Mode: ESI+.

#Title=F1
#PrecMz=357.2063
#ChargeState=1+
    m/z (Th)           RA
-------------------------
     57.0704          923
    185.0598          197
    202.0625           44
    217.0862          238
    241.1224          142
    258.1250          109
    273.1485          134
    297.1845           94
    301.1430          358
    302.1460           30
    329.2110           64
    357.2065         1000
C22H29O4+; most likely C22H28O4 as [M+H]+. No structure assigned. Retention 4.6 min.
Peaks: 357.2065: precursor; 329.2110: C21H29O3+ loss of CO; 301.1430: C18H21O4+ loss of C4H8; 297.1845: C20H25O2+ loss of C2H4O2; 273.1485: C17H21O3+ loss of C5H8O; 258.1250: C16H18O3+•; 241.1224: C16H17O2+; 217.0862: C13H13O3+; 185.0598: C12H9O2+; 57.0704: C4H9+
Candidates for C22H28O4 [M+H]+, with the chance of each: 0.16 COC1=CC(=C2C=C(OC)C=C(C(C)(C)C)C2=O)C(=O)C(C(C)(C)C)=C1; 0.11 COC1=CC(=C2C=C(C(C)(C)C)C(=O)C(C(C)(C)C)=C2)C=C(OC)C1=O; 0.04 COC1=CC(=C2C=C(C(C)(C)C)C(=O)C(C(C)(C)C)=C2)C(=O)C(OC)=C1; 0.69 something else

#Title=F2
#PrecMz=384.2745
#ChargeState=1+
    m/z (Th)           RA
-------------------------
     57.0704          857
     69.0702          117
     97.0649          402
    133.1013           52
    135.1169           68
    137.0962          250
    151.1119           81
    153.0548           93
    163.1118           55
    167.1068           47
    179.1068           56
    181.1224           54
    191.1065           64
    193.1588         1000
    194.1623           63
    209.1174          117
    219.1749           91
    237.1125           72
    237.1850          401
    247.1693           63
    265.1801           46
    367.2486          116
Composition C21H38NO5+; not identified further. Retention 4.5 min.
Peaks: 367.2486: C21H35O5+ loss of NH3; 265.1801: C16H25O3+; 237.1850: C15H25O2+; 219.1749: C15H23O+; 209.1174: C12H17O3+; 193.1588: C13H21O+; 191.1065: C12H15O2+; 181.1224: C11H17O2+; 179.1068: C11H15O2+; 167.1068: C10H15O2+; 163.1118: C11H15O+; 153.0548: C8H9O3+; 151.1119: C10H15O+; 137.0962: C9H13O+; 135.1169: C10H15+; 133.1013: C10H13+; 97.0649: C6H9O+; 69.0702: C5H9+; 57.0704: C4H9+

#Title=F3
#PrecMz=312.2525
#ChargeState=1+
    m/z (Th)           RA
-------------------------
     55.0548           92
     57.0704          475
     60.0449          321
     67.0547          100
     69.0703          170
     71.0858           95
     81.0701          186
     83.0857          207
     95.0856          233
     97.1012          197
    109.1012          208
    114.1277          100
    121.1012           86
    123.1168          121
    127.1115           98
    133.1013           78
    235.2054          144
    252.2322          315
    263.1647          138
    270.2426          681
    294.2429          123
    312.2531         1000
Composition C18H34NO3+; not identified further. Retention 4.5 min.
Peaks: 312.2531: precursor; 294.2429: C18H32NO2+ loss of H2O; 270.2426: C16H32NO2+ loss of C2H2O; 252.2322: C16H30NO+ loss of C2H4O2; 235.2054: C16H27O+ loss of C2H7NO2; 133.1013: C10H13+; 127.1115: C8H15O+; 123.1168: C9H15+; 121.1012: C9H13+; 114.1277: C7H16N+; 109.1012: C8H13+; 97.1012: C7H13+; 95.0856: C7H11+; 83.0857: C6H11+; 81.0701: C6H9+; 71.0858: C5H11+; 69.0703: C5H9+; 67.0547: C5H7+; 60.0449: C2H6NO+; 57.0704: C4H9+; 55.0548: C4H7+

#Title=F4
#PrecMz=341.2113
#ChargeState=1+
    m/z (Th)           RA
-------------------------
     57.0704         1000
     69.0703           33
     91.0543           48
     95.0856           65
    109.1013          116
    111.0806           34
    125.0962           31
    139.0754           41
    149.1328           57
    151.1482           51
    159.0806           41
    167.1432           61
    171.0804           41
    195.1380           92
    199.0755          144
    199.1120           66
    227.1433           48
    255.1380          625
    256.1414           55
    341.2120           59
Composition C22H29O3+; not identified further. Retention 4.5 min.
Peaks: 341.2120: precursor; 255.1380: C17H19O2+ loss of C5H10O; 227.1433: C16H19O+; 199.1120: C14H15O+; 199.0755: C13H11O2+; 195.1380: C12H19O2+; 171.0804: C12H11O+; 167.1432: C11H19O+; 159.0806: C11H11O+; 151.1482: C11H19+; 149.1328: C11H17+; 139.0754: C8H11O2+; 109.1013: C8H13+; 95.0856: C7H11+; 91.0543: C7H7+; 57.0704: C4H9+

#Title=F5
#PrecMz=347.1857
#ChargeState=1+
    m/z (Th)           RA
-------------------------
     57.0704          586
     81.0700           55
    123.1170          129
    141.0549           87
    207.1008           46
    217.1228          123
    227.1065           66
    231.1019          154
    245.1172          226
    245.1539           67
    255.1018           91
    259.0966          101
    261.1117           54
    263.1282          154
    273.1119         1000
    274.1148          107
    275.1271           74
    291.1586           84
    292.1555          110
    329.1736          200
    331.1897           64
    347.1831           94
Composition C20H27O5+; not identified further. Retention 4.5 min.
Peaks: 347.1831: precursor; 329.1736: C20H25O4+ loss of H2O; 291.1586: C17H23O4+ loss of C3H4O; 275.1271: C16H19O4+ loss of C4H8O; 273.1119: C16H17O4+ loss of C4H10O; 263.1282: C15H19O4+ loss of C5H8O; 261.1117: C15H17O4+ loss of C5H10O; 259.0966: C15H15O4+ loss of C5H12O; 245.1539: C16H21O2+; 245.1172: C15H17O3+; 231.1019: C14H15O3+; 227.1065: C15H15O2+; 217.1228: C14H17O2+; 207.1008: C12H15O3+; 141.0549: C7H9O3+; 123.1170: C9H15+; 81.0700: C6H9+; 57.0704: C4H9+

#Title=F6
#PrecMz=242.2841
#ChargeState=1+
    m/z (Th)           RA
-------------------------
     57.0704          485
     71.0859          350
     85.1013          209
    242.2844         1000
Composition C16H36N+; not identified further. Likely class: Organonitrogen compounds. Retention 4.5 min.
Peaks: 242.2844: precursor; 85.1013: C6H13+; 71.0859: C5H11+; 57.0704: C4H9+

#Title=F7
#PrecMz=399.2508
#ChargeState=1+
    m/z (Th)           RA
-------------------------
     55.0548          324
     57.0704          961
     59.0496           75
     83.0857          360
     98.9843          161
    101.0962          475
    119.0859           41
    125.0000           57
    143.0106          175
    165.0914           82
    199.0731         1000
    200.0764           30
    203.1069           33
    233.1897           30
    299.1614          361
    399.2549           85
C18H39O7P, seen as [M+H]+; assigned to Tri(butoxyethyl)phosphate, CCCCOCCOP(=O)(OCCOCCCC)OCCOCCCC. Likely class: Organic phosphoric acids and derivatives. Retention 4.5 min.
Peaks: 399.2549: precursor; 299.1614: C12H28O6P+ (piece *OP(=O)(OCCOCCCC)OCCOCCCC); 199.0731: C6H16O5P+; 165.0914: C10H13O2+; 143.0106: C2H8O5P+; 125.0000: C2H6O4P+; 119.0859: C9H11+; 101.0962: C6H13O+ (piece *CCOCCCC); 98.9843: H4O4P+; 83.0857: C6H11+; 59.0496: C3H7O+; 57.0704: C4H9+ (piece *CCCC); 55.0548: C4H7+
Candidates for C18H39O7P [M+H]+, with the chance of each: 0.97 Tri(butoxyethyl)phosphate, CCCCOCCOP(=O)(OCCOCCCC)OCCOCCCC; 0.03 something else

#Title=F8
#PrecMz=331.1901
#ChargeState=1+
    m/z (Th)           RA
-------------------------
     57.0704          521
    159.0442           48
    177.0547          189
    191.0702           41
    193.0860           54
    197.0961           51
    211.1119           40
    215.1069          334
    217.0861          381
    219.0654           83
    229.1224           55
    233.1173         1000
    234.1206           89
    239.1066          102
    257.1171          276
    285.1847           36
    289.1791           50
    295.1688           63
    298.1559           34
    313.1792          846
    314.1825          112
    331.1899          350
Composition C20H27O4+; not identified further. Retention 4.6 min.
Peaks: 331.1899: precursor; 313.1792: C20H25O3+ loss of H2O; 295.1688: C20H23O2+ loss of 2 H2O; 289.1791: C18H25O3+ loss of C2H2O; 257.1171: C16H17O3+ loss of C4H10O; 233.1173: C14H17O3+ loss of C6H10O; 229.1224: C15H17O2+; 219.0654: C12H11O4+; 217.0861: C13H13O3+; 215.1069: C14H15O2+; 197.0961: C14H13O+; 193.0860: C11H13O3+; 191.0702: C11H11O3+; 177.0547: C10H9O3+; 159.0442: C10H7O2+; 57.0704: C4H9+

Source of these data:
Source given for the study: environmental samples
MS platform: Q Exactive
Preparation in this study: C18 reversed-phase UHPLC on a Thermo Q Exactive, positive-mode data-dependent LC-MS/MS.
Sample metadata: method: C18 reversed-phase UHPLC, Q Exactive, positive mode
Data set: EMP 500 Metabolomics
